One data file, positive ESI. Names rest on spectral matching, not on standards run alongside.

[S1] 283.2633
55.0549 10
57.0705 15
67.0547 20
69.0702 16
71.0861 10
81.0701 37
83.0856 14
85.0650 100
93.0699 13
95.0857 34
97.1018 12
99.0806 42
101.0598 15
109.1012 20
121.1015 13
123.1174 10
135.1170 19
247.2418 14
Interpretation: The ion is C18H35O2+. Eluted at 11.3 min.
Annotated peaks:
- 55.0549 C4H7+
- 57.0705 C4H9+
- 67.0547 C5H7+
- 69.0702 C5H9+
- 71.0861 C5H11+
- 81.0701 C6H9+
- 83.0856 C6H11+
- 85.0650 C5H9O+
- 93.0699 C7H9+
- 95.0857 C7H11+
- 97.1018 C7H13+
- 99.0806 C6H11O+
- 101.0598 C5H9O2+
- 109.1012 C8H13+
- 121.1015 C9H13+
- 123.1174 C9H15+
- 135.1170 C10H15+
- 247.2418 C18H31+ (2 H2O lost)

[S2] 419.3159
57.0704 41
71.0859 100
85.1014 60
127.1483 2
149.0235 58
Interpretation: Level 4: C26H43O4+. Eluted at 11.3 min.
Annotated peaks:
- 57.0704 C4H9+
- 71.0859 C5H11+
- 85.1014 C6H13+
- 149.0235 C8H5O3+

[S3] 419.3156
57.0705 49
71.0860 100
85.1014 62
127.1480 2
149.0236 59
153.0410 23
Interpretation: Formula only (level 4): ion C26H43O4+; adduct uncertain. Eluted at 11.5 min.
Annotated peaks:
- 57.0705 C4H9+
- 71.0860 C5H11+
- 85.1014 C6H13+
- 149.0236 C8H5O3+

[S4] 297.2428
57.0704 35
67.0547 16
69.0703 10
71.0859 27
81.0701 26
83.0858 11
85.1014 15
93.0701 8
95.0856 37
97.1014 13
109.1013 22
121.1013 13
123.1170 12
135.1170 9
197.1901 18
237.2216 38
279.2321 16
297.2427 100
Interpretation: The ion is C18H33O3+. Eluted at 11.3 min.
Annotated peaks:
- 57.0704 C4H9+
- 67.0547 C5H7+
- 69.0703 C5H9+
- 71.0859 C5H11+
- 81.0701 C6H9+
- 83.0858 C6H11+
- 85.1014 C6H13+
- 93.0701 C7H9+
- 95.0856 C7H11+
- 97.1014 C7H13+
- 109.1013 C8H13+
- 121.1013 C9H13+
- 123.1170 C9H15+
- 135.1170 C10H15+
- 197.1901 C13H25O+
- 237.2216 C16H29O+ (C2H4O2 lost)
- 279.2321 C18H31O2+ (H2O lost)
- 297.2427 C18H33O3+ (precursor)

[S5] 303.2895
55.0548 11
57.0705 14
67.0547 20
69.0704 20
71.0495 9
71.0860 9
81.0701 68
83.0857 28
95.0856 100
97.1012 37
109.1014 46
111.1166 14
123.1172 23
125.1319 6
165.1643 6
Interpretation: Likely formula C18H38O3 ([M+H]+, ion C18H39O3+). Class: Fatty Acyls. Eluted at 11.6 min.
Annotated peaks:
- 55.0548 C4H7+
- 57.0705 C4H9+
- 67.0547 C5H7+
- 69.0704 C5H9+
- 71.0495 C4H7O+
- 71.0860 C5H11+
- 81.0701 C6H9+
- 83.0857 C6H11+
- 95.0856 C7H11+
- 97.1012 C7H13+
- 109.1014 C8H13+
- 111.1166 C8H15+
- 123.1172 C9H15+
- 125.1319 C9H17+
- 165.1643 C12H21+
Structure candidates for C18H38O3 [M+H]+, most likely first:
- octadecane-1,4,18-triol, OCCCCCCCCCCCCCCC(O)CCCO (0.08)
- octadecane-1,9,18-triol, OCCCCCCCCCC(O)CCCCCCCCO (0.03)
- not listed (0.89)

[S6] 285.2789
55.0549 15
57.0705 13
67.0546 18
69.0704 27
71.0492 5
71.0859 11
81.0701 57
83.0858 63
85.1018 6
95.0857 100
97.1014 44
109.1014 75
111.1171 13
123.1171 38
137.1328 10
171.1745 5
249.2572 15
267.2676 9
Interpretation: The ion is C18H37O2+. Class: Fatty Acyls. Eluted at 11.6 min.
Annotated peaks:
- 55.0549 C4H7+
- 57.0705 C4H9+
- 67.0546 C5H7+
- 69.0704 C5H9+
- 71.0492 C4H7O+
- 71.0859 C5H11+
- 81.0701 C6H9+
- 83.0858 C6H11+
- 85.1018 C6H13+
- 95.0857 C7H11+
- 97.1014 C7H13+
- 109.1014 C8H13+
- 111.1171 C8H15+
- 123.1171 C9H15+
- 137.1328 C10H17+
- 171.1745 C11H23O+
- 249.2572 C18H33+ (2 H2O lost)
- 267.2676 C18H35O+ (H2O lost)

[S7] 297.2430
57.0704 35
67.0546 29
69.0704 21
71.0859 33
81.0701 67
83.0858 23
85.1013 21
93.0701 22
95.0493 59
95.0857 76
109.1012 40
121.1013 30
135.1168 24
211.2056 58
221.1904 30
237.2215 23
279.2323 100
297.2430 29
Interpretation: The ion is C18H33O3+. Eluted at 11.4 min.
Annotated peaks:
- 57.0704 C4H9+
- 67.0546 C5H7+
- 69.0704 C5H9+
- 71.0859 C5H11+
- 81.0701 C6H9+
- 83.0858 C6H11+
- 85.1013 C6H13+
- 93.0701 C7H9+
- 95.0493 C6H7O+
- 95.0857 C7H11+
- 109.1012 C8H13+
- 121.1013 C9H13+
- 135.1168 C10H15+
- 211.2056 C14H27O+ (C4H6O2 lost)
- 221.1904 C15H25O+ (C3H8O2 lost)
- 237.2215 C16H29O+ (C2H4O2 lost)
- 279.2323 C18H31O2+ (H2O lost)
- 297.2430 C18H33O3+ (precursor)

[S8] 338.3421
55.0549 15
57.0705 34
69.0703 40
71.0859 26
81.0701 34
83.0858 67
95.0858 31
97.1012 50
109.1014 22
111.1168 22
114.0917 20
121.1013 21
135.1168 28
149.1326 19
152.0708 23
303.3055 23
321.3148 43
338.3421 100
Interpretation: FA 22:1 amide, C22H43NO, [M+H]+ (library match). Compound class: fatty acid amide. Eluted at 11.4 min.
Annotated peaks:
- 55.0549 C4H7+
- 57.0705 C4H9+
- 69.0703 C5H9+
- 71.0859 C5H11+
- 81.0701 C6H9+
- 83.0858 C6H11+
- 95.0858 C7H11+
- 97.1012 C7H13+
- 109.1014 C8H13+
- 111.1168 C8H15+
- 114.0917 C6H12NO+
- 121.1013 C9H13+
- 135.1168 C10H15+
- 149.1326 C11H17+
- 303.3055 C22H39+ (H2O + NH3 lost)
- 321.3148 C22H41O+ (NH3 lost)
- 338.3421 C22H44NO+ (precursor)

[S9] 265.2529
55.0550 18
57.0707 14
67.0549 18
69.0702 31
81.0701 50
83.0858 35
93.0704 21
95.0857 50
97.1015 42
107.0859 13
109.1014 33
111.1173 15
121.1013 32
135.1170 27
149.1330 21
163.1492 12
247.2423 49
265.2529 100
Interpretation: The ion is C18H33O+. Class: Fatty Acyls. Eluted at 11.4 min.
Annotated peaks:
- 55.0550 C4H7+
- 57.0707 C4H9+
- 67.0549 C5H7+
- 69.0702 C5H9+
- 81.0701 C6H9+
- 83.0858 C6H11+
- 93.0704 C7H9+
- 95.0857 C7H11+
- 97.1015 C7H13+
- 107.0859 C8H11+
- 109.1014 C8H13+
- 111.1173 C8H15+
- 121.1013 C9H13+
- 135.1170 C10H15+
- 149.1330 C11H17+
- 163.1492 C12H19+
- 247.2423 C18H31+ (H2O lost)
- 265.2529 C18H33O+ (precursor)

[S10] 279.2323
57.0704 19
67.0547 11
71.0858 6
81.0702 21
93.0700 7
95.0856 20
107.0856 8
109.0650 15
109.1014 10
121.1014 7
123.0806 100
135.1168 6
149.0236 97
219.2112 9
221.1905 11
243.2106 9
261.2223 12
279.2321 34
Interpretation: The ion is C18H31O2+. Eluted at 11.3 min.
Annotated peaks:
- 57.0704 C4H9+
- 67.0547 C5H7+
- 71.0858 C5H11+
- 81.0702 C6H9+
- 93.0700 C7H9+
- 95.0856 C7H11+
- 107.0856 C8H11+
- 109.0650 C7H9O+
- 109.1014 C8H13+
- 121.1014 C9H13+
- 123.0806 C8H11O+
- 135.1168 C10H15+
- 219.2112 C16H27+ (C2H4O2 lost)
- 221.1905 C15H25O+ (C3H6O lost)
- 243.2106 C18H27+ (2 H2O lost)
- 261.2223 C18H29O+ (H2O lost)
- 279.2321 C18H31O2+ (precursor)

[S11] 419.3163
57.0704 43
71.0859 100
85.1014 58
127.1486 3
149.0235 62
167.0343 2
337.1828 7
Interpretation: Precursor ion composition C26H43O4+; no structure assigned. Eluted at 11.4 min.
Annotated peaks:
- 57.0704 C4H9+
- 71.0859 C5H11+
- 85.1014 C6H13+
- 149.0235 C8H5O3+

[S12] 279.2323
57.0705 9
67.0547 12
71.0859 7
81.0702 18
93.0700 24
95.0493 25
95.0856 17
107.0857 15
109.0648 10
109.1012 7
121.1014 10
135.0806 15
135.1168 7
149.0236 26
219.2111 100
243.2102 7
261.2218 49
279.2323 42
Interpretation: The ion is C18H31O2+. Eluted at 11.4 min.
Annotated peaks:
- 57.0705 C4H9+
- 67.0547 C5H7+
- 71.0859 C5H11+
- 81.0702 C6H9+
- 93.0700 C7H9+
- 95.0493 C6H7O+
- 95.0856 C7H11+
- 107.0857 C8H11+
- 109.0648 C7H9O+
- 109.1012 C8H13+
- 121.1014 C9H13+
- 135.0806 C9H11O+
- 135.1168 C10H15+
- 219.2111 C16H27+ (C2H4O2 lost)
- 243.2102 C18H27+ (2 H2O lost)
- 261.2218 C18H29O+ (H2O lost)
- 279.2323 C18H31O2+ (precursor)

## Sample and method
Mass spectrometer: Q Exactive
Extract: methanol-water 1:1
Material: Beef
Method: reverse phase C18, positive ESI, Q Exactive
Dataset: Burger ingredients common human diet
